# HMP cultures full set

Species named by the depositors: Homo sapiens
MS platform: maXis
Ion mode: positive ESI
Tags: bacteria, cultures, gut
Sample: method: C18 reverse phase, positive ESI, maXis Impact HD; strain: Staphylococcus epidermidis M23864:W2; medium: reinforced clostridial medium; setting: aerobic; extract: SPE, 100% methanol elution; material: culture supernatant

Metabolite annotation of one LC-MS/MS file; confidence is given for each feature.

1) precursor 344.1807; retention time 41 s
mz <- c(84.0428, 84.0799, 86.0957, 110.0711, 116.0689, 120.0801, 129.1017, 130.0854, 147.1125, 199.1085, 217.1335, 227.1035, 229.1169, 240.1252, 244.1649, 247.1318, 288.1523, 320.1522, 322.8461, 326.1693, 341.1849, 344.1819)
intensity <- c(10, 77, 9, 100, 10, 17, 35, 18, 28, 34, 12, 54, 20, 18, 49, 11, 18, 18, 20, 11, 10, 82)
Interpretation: Likely formula C15H25N3O6 ([M+H]+, ion C15H26N3O6+).
Peak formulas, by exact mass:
- 344.1819 = C15H26N3O6+ (precursor)
- 326.1693 = C15H24N3O5+
- 288.1523 = C12H22N3O5+
- 247.1318 = C13H17N3O2+•
- 244.1649 = C11H22N3O3+
- 229.1169 = C10H17N2O4+
- 227.1035 = C10H15N2O4+
- 217.1335 = C13H17N2O+
- 199.1085 = C9H15N2O3+
- 147.1125 = C6H15N2O2+
- 130.0854 = C6H12NO2+
- 110.0711 = C5H8N3+
- 86.0957 = C5H12N+
- 84.0799 = C5H10N+

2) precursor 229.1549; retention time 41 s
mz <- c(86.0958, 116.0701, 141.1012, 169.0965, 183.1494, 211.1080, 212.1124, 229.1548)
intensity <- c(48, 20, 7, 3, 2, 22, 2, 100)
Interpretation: Likely formula C11H20N2O3 ([M+H]+, ion C11H21N2O3+). Likely class: Carboxylic acids and derivatives.
Peak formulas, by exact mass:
- 229.1548 = C11H21N2O3+ (precursor)
- 183.1494 = C10H19N2O+
- 169.0965 = C8H13N2O2+
- 141.1012 = C7H13N2O+
- 116.0701 = C5H10NO2+
- 86.0958 = C5H12N+

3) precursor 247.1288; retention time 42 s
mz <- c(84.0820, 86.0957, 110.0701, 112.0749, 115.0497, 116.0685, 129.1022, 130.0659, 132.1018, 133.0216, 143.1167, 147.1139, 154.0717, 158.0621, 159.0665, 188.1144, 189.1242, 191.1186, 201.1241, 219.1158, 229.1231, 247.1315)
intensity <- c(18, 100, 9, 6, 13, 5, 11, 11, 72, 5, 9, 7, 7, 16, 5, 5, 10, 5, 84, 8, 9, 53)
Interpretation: Level 3: C10H18N2O5 | [M+H]+ | aspartylleucine or isomer | CC(C)CC(NC(=O)C(N)CC(=O)O)C(=O)O. (Organic acids and derivatives > Carboxylic acids and derivatives).
Peak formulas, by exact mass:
- 201.1241 = C9H17N2O3+
- 189.1242 = C8H17N2O3+
- 143.1167 = C7H15N2O+
- 132.1018 = C6H14NO2+
- 115.0497 = C4H7N2O2+
- 86.0957 = C5H12N+

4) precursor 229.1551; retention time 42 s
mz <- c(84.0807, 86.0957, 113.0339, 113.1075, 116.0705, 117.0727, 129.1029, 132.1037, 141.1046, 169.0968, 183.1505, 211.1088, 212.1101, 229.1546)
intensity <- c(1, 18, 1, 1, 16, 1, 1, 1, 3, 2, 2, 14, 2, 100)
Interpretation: Likely formula C11H20N2O3 ([M+H]+, ion C11H21N2O3+). Likely class: Carboxylic acids and derivatives.
Peak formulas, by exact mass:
- 229.1546 = C11H21N2O3+ (precursor)
- 169.0968 = C8H13N2O2+
- 116.0705 = C5H10NO2+
- 113.1075 = C6H13N2+
- 113.0339 = C4H5N2O2+
- 86.0957 = C5H12N+
- 84.0807 = C5H10N+

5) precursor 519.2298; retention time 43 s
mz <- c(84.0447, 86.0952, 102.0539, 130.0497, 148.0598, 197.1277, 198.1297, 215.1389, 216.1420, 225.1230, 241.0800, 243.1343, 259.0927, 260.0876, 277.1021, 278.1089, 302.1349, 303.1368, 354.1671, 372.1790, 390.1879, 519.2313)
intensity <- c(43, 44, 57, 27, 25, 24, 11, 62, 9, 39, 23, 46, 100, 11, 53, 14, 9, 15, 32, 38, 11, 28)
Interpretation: Likely formula C21H34N4O11 ([M+H]+, ion C21H35N4O11+). Likely class: Polypeptides.
Peak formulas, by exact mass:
- 519.2313 = C21H35N4O11+ (precursor)
- 390.1879 = C16H28N3O8+
- 303.1368 = C9H23N2O9+
- 302.1349 = C12H20N3O6+
- 277.1021 = C10H17N2O7+
- 260.0876 = C9H14N3O6+
- 259.0927 = C10H15N2O6+
- 243.1343 = C11H19N2O4+
- 241.0800 = C10H13N2O5+
- 225.1230 = C11H17N2O3+
- 215.1389 = C10H19N2O3+
- 197.1277 = C10H17N2O2+
- 148.0598 = C5H10NO4+
- 130.0497 = C5H8NO3+
- 102.0539 = C4H8NO2+
- 86.0952 = C5H12N+
- 84.0447 = C4H6NO+
Structure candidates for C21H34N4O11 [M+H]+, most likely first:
- CC(C)CC(NC(=O)C(N)CCC(=O)O)C(=O)NC(CCC(=O)O)C(=O)NC(CCC(=O)O)C(=O)O (in silico): 0.15
- not listed: 0.85

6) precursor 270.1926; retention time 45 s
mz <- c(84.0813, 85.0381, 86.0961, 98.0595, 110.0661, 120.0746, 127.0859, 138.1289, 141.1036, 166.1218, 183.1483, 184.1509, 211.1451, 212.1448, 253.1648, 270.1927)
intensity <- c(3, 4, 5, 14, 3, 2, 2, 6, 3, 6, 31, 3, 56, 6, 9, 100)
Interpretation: Likely formula C12H23N5O2 ([M+H]+, ion C12H24N5O2+). Likely class: Carboxylic acids and derivatives.
Peak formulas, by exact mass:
- 270.1927 = C12H24N5O2+ (precursor)
- 253.1648 = C12H21N4O2+
- 211.1451 = C11H19N2O2+
- 183.1483 = C10H19N2O+
- 166.1218 = C10H16NO+
- 127.0859 = C6H11N2O+
- 98.0595 = C5H8NO+
- 86.0961 = C5H12N+
- 84.0813 = C5H10N+
Structure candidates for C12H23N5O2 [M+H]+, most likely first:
- cyclo(L-Leu-Arg), CC(C)CC1NC(=O)C(CCCNC(=N)N)NC1=O: 0.44
- CCC(C)C1NC(=O)C(CCCNC(=N)N)NC1=O (in silico): 0.07
- not listed: 0.49

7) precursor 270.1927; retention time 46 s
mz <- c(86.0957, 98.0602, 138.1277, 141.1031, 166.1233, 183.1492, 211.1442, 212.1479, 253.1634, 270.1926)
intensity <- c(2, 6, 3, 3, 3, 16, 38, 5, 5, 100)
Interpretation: Likely formula C12H23N5O2 ([M+H]+, ion C12H24N5O2+). Likely class: Carboxylic acids and derivatives.
Peak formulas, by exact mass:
- 270.1926 = C12H24N5O2+ (precursor)
- 253.1634 = C12H21N4O2+
- 211.1442 = C11H19N2O2+
- 183.1492 = C10H19N2O+
- 166.1233 = C10H16NO+
- 138.1277 = C9H16N+
- 98.0602 = C5H8NO+
- 86.0957 = C5H12N+
Structure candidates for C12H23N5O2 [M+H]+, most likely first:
- cyclo(L-Leu-Arg), CC(C)CC1NC(=O)C(CCCNC(=N)N)NC1=O: 0.44
- CCC(C)C1NC(=O)C(CCCNC(=N)N)NC1=O (in silico): 0.07
- not listed: 0.49

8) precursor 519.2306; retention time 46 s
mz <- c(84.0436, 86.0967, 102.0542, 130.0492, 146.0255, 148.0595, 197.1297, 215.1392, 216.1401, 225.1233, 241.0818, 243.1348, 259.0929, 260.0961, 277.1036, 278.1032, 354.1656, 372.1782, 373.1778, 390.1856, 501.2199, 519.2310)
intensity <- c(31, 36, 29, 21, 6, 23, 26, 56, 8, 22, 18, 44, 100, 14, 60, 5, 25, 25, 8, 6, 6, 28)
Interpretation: Likely formula C21H34N4O11 ([M+H]+, ion C21H35N4O11+). Likely class: Polypeptides.
Peak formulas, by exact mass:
- 519.2310 = C21H35N4O11+ (precursor)
- 501.2199 = C21H33N4O10+
- 390.1856 = C16H28N3O8+
- 373.1778 = C13H29N2O10+
- 354.1656 = C16H24N3O6+
- 278.1032 = C14H16NO5+
- 277.1036 = C10H17N2O7+
- 259.0929 = C10H15N2O6+
- 243.1348 = C11H19N2O4+
- 241.0818 = C10H13N2O5+
- 225.1233 = C11H17N2O3+
- 215.1392 = C10H19N2O3+
- 148.0595 = C5H10NO4+
- 130.0492 = C5H8NO3+
- 102.0542 = C4H8NO2+
- 86.0967 = C5H12N+
- 84.0436 = C4H6NO+
Structure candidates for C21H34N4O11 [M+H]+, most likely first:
- CC(C)CC(NC(=O)C(N)CCC(=O)O)C(=O)NC(CCC(=O)O)C(=O)NC(CCC(=O)O)C(=O)O (in silico): 0.15
- not listed: 0.85

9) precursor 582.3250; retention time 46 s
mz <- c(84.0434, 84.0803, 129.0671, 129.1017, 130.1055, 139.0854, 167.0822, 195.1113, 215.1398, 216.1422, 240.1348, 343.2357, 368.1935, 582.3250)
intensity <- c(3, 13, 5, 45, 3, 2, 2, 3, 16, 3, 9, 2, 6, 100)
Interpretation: Likely formula C26H43N7O8 ([M+H]+, ion C26H44N7O8+). Likely class: Polypeptides.
Peak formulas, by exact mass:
- 582.3250 = C26H44N7O8+ (precursor)
- 368.1935 = C16H26N5O5+
- 343.2357 = C21H31N2O2+
- 215.1398 = C10H19N2O3+
- 195.1113 = C10H15N2O2+
- 167.0822 = C8H11N2O2+
- 139.0854 = C7H11N2O+
- 84.0803 = C5H10N+
- 84.0434 = C4H6NO+

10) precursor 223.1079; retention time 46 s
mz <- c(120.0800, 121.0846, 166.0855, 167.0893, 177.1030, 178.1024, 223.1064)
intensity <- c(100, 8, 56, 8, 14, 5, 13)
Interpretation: C11H14N2O3, seen as [M+H]+. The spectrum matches Glycyl-L-phenylalanine, NCC(=O)NC(Cc1ccccc1)C(=O)O (MSI level 2). Class: Organic acids and derivatives > Carboxylic acids and derivatives.
Peak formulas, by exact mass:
- 223.1064 = C11H15N2O3+ (precursor)
- 177.1030 = C10H13N2O+
- 166.0855 = C9H12NO2+

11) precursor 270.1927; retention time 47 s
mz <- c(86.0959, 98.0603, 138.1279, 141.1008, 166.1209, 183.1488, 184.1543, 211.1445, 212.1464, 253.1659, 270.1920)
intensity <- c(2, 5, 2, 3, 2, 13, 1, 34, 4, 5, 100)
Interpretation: Likely formula C12H23N5O2 ([M+H]+, ion C12H24N5O2+). Likely class: Carboxylic acids and derivatives.
Peak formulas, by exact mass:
- 270.1920 = C12H24N5O2+ (precursor)
- 253.1659 = C12H21N4O2+
- 211.1445 = C11H19N2O2+
- 183.1488 = C10H19N2O+
- 138.1279 = C9H16N+
- 98.0603 = C5H8NO+
- 86.0959 = C5H12N+
Structure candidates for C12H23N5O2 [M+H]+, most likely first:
- cyclo(L-Leu-Arg), CC(C)CC1NC(=O)C(CCCNC(=N)N)NC1=O: 0.44
- CCC(C)C1NC(=O)C(CCCNC(=N)N)NC1=O (in silico): 0.07
- not listed: 0.49

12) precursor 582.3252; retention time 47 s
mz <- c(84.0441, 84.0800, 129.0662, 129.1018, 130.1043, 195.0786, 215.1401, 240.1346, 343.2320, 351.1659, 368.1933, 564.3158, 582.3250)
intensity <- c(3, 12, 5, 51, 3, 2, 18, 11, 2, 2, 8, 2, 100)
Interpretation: Likely formula C26H43N7O8 ([M+H]+, ion C26H44N7O8+). Likely class: Polypeptides.
Peak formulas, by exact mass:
- 582.3250 = C26H44N7O8+ (precursor)
- 564.3158 = C26H42N7O7+
- 368.1933 = C16H26N5O5+
- 351.1659 = C16H23N4O5+
- 343.2320 = C16H31N4O4+
- 240.1346 = C11H18N3O3+
- 215.1401 = C10H19N2O3+
- 129.0662 = C5H9N2O2+
- 84.0800 = C5H10N+
- 84.0441 = C4H6NO+

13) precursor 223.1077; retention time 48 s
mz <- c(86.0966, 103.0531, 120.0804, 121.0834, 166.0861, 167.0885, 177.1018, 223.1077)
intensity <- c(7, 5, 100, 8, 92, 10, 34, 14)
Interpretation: [M+H]+, C11H14N2O3, NCC(=O)NC(Cc1ccccc1)C(=O)O, Glycyl-L-phenylalanine [level 2]. Compound class: Carboxylic acids and derivatives.
Peak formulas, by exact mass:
- 223.1077 = C11H15N2O3+ (precursor)
- 177.1018 = C10H13N2O+
- 166.0861 = C9H12NO2+
- 103.0531 = C8H7+

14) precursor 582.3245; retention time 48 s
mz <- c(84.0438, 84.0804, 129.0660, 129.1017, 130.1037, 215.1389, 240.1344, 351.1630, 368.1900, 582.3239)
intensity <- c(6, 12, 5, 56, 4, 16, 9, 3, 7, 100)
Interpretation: Likely formula C26H43N7O8 ([M+H]+, ion C26H44N7O8+). Likely class: Polypeptides.
Peak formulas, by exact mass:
- 582.3239 = C26H44N7O8+ (precursor)
- 240.1344 = C11H18N3O3+
- 215.1389 = C10H19N2O3+
- 129.0660 = C5H9N2O2+
- 84.0804 = C5H10N+
- 84.0438 = C4H6NO+

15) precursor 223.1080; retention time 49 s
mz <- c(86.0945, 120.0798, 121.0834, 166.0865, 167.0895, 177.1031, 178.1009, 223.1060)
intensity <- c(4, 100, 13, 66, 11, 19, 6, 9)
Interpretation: C11H14N2O3, seen as [M+H]+. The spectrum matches Glycyl-L-phenylalanine, NCC(=O)NC(Cc1ccccc1)C(=O)O (MSI level 2). Compound class: Organic acids and derivatives > Carboxylic acids and derivatives.
Peak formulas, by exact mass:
- 223.1060 = C11H15N2O3+ (precursor)
- 177.1031 = C10H13N2O+
- 166.0865 = C9H12NO2+

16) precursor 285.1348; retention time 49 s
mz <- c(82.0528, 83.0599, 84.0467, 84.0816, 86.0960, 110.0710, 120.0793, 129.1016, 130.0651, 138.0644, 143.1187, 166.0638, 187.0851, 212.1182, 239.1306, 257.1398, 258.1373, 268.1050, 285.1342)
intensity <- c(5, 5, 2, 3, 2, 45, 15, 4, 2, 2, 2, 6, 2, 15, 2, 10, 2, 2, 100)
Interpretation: The ion is C15H17N4O2+. Likely class: Carboxylic acids and derivatives.
Peak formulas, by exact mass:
- 285.1342 = C15H17N4O2+ (precursor)
- 257.1398 = C14H17N4O+
- 212.1182 = C13H14N3+
- 187.0851 = C11H11N2O+
- 166.0638 = C12H8N+
- 130.0651 = C9H8N+
- 110.0710 = C5H8N3+
- 86.0960 = C5H12N+
- 84.0816 = C5H10N+
- 83.0599 = C4H7N2+
Structure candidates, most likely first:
- CYCLO(-HIS-PHE), O=C1NC(Cc2cnc[nH]2)C(=O)NC1Cc1ccccc1 as [M+H]+: 0.49
- Phe-his, NC(Cc1ccccc1)C(=O)NC(Cc1cnc[nH]1)C(=O)O as [M+H-H2O]+: 0.14
- not listed: 0.37

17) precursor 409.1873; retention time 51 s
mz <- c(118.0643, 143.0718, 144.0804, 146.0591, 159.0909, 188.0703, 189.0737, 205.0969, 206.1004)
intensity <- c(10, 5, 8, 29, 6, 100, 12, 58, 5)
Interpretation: The ion is C22H25N4O4+. Likely class: Indoles and derivatives.
Peak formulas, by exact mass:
- 205.0969 = C11H13N2O2+
- 188.0703 = C11H10NO2+
- 159.0909 = C10H11N2+
- 146.0591 = C9H8NO+
- 144.0804 = C10H10N+
- 118.0643 = C8H8N+

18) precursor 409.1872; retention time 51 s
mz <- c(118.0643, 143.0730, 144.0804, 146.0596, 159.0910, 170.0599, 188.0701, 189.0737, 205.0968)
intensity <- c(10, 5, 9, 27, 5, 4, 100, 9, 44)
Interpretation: The ion is C22H25N4O4+. Likely class: Indoles and derivatives.
Peak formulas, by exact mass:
- 205.0968 = C11H13N2O2+
- 188.0701 = C11H10NO2+
- 170.0599 = C11H8NO+
- 159.0910 = C10H11N2+
- 146.0596 = C9H8NO+
- 144.0804 = C10H10N+
- 118.0643 = C8H8N+
Structure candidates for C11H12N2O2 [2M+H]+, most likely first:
- Tryptophan, NC(Cc1c[nH]c2ccccc12)C(=O)O: 0.30
- not listed: 0.70

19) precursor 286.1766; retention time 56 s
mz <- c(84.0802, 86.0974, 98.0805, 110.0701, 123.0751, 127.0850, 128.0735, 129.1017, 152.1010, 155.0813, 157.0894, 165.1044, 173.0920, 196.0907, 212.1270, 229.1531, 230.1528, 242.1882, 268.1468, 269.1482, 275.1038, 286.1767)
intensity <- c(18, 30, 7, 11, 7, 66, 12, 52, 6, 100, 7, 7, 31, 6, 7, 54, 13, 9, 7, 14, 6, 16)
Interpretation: Best ion formula, uncertain: C13H24N3O4+. Likely class: Carboxylic acids and derivatives.
Peak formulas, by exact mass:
- 286.1767 = C13H24N3O4+ (precursor)
- 269.1482 = C13H21N2O4+
- 229.1531 = C11H21N2O3+
- 212.1270 = C11H18NO3+
- 173.0920 = C7H13N2O3+
- 155.0813 = C7H11N2O2+
- 127.0850 = C6H11N2O+
- 123.0751 = C3H11N2O3+
- 110.0701 = C5H8N3+
- 86.0974 = C5H12N+
- 84.0802 = C5H10N+

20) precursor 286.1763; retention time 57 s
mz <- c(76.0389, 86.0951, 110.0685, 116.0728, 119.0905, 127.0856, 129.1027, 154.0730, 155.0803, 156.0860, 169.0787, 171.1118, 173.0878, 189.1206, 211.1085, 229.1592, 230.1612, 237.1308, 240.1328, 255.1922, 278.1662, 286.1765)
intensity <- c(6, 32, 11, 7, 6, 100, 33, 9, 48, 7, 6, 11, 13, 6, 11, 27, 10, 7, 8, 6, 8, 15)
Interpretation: Likely formula C13H23N3O4 ([M+H]+, ion C13H24N3O4+). Likely class: Carboxylic acids and derivatives.
Peak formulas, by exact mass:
- 286.1765 = C13H24N3O4+ (precursor)
- 240.1328 = C11H18N3O3+
- 211.1085 = C10H15N2O3+
- 171.1118 = C8H15N2O2+
- 155.0803 = C7H11N2O2+
- 127.0856 = C6H11N2O+
- 86.0951 = C5H12N+
- 76.0389 = C2H6NO2+
Structure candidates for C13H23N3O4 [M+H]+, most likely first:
- Gly-Pro-Ile, CCC(C)C(NC(=O)C1CCCN1C(=O)CN)C(=O)O: 0.09
- Gly-Pro-Leu, CC(C)CC(NC(=O)C1CCCN1C(=O)CN)C(=O)O: 0.06
- not listed: 0.85

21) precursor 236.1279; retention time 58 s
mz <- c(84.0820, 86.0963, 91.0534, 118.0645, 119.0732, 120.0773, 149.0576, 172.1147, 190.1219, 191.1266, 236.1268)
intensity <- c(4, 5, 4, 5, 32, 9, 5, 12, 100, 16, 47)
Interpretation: Likely formula C13H17NO3 ([M+H]+, ion C13H18NO3+). Likely class: Carboxylic acids and derivatives.
Peak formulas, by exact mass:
- 236.1268 = C13H18NO3+ (precursor)
- 190.1219 = C12H16NO+
- 119.0732 = C8H9N+•
- 118.0645 = C8H8N+
- 91.0534 = C7H7+
- 86.0963 = C5H12N+
Structure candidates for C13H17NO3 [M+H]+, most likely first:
- CC(=O)C(C)NC(Cc1ccccc1)C(=O)O (in silico): 0.19
- not listed: 0.81

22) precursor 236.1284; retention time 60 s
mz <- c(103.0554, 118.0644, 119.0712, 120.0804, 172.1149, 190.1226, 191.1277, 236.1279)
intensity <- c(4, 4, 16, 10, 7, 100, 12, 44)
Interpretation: Likely formula C13H17NO3 ([M+H]+, ion C13H18NO3+). Likely class: Carboxylic acids and derivatives.
Peak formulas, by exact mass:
- 236.1279 = C13H18NO3+ (precursor)
- 190.1226 = C12H16NO+
- 119.0712 = C5H11O3+
- 118.0644 = C8H8N+
Structure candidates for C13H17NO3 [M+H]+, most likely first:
- CC(=O)C(C)NC(Cc1ccccc1)C(=O)O (in silico): 0.19
- not listed: 0.81

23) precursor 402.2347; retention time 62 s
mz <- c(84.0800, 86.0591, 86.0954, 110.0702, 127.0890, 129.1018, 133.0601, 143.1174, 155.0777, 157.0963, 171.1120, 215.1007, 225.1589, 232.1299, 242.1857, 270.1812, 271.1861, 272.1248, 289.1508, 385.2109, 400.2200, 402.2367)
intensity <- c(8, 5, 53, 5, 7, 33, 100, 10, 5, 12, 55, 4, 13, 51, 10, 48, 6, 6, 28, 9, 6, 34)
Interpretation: Likely formula C17H31N5O6 ([M+H]+, ion C17H32N5O6+). Likely class: Polypeptides.
Peak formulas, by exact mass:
- 402.2367 = C17H32N5O6+ (precursor)
- 289.1508 = C11H21N4O5+
- 270.1812 = C13H24N3O3+
- 242.1857 = C12H24N3O2+
- 225.1589 = C12H21N2O2+
- 171.1120 = C8H15N2O2+
- 157.0963 = C7H13N2O2+
- 143.1174 = C7H15N2O+
- 133.0601 = C4H9N2O3+
- 110.0702 = C5H8N3+
- 86.0954 = C5H12N+
- 86.0591 = C4H8NO+
- 84.0800 = C5H10N+
Structure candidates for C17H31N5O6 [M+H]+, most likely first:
- CCC(C)C(N)C(=O)NCC(=O)NC(C(=O)NC(CC(N)=O)C(=O)O)C(C)C (in silico): 0.07
- CC(C)CC(N)C(=O)NCC(=O)NC(C(=O)NC(CC(N)=O)C(=O)O)C(C)C (in silico): 0.05
- not listed: 0.88

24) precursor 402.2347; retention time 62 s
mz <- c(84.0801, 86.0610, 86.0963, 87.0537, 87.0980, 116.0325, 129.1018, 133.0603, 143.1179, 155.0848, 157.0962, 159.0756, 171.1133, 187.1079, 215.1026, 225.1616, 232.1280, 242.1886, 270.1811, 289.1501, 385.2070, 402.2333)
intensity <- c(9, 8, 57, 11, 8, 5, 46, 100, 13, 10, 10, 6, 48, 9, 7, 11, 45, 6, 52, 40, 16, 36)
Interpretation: Likely formula C17H31N5O6 ([M+H]+, ion C17H32N5O6+). Likely class: Polypeptides.
Peak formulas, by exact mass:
- 402.2333 = C17H32N5O6+ (precursor)
- 385.2070 = C17H29N4O6+
- 289.1501 = C11H21N4O5+
- 270.1811 = C13H24N3O3+
- 232.1280 = C9H18N3O4+
- 215.1026 = C9H15N2O4+
- 187.1079 = C8H15N2O3+
- 171.1133 = C8H15N2O2+
- 159.0756 = C6H11N2O3+
- 157.0962 = C7H13N2O2+
- 155.0848 = C12H11+
- 143.1179 = C7H15N2O+
- 133.0603 = C4H9N2O3+
- 86.0963 = C5H12N+
- 86.0610 = C4H8NO+
- 84.0801 = C5H10N+
Structure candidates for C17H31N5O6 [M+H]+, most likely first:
- CCC(C)C(N)C(=O)NCC(=O)NC(C(=O)NC(CC(N)=O)C(=O)O)C(C)C (in silico): 0.07
- CC(C)CC(N)C(=O)NCC(=O)NC(C(=O)NC(CC(N)=O)C(=O)O)C(C)C (in silico): 0.05
- not listed: 0.88

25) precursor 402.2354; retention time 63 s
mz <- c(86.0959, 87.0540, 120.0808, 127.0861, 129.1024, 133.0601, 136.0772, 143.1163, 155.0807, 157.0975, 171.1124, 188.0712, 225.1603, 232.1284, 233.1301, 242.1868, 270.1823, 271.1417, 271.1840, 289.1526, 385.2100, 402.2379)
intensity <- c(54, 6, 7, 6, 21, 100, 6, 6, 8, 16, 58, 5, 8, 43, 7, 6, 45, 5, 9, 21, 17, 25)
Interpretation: Likely formula C17H31N5O6 ([M+H]+, ion C17H32N5O6+). Likely class: Polypeptides.
Peak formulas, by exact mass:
- 402.2379 = C17H32N5O6+ (precursor)
- 385.2100 = C17H29N4O6+
- 289.1526 = C16H21N2O3+
- 232.1284 = C9H18N3O4+
- 225.1603 = C12H21N2O2+
- 188.0712 = C11H10NO2+
- 171.1124 = C8H15N2O2+
- 157.0975 = C7H13N2O2+
- 155.0807 = C7H11N2O2+
- 133.0601 = C4H9N2O3+
- 127.0861 = C6H11N2O+
- 86.0959 = C5H12N+
Structure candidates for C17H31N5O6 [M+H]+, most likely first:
- CCC(C)C(N)C(=O)NCC(=O)NC(C(=O)NC(CC(N)=O)C(=O)O)C(C)C (in silico): 0.07
- CC(C)CC(N)C(=O)NCC(=O)NC(C(=O)NC(CC(N)=O)C(=O)O)C(C)C (in silico): 0.05
- not listed: 0.88
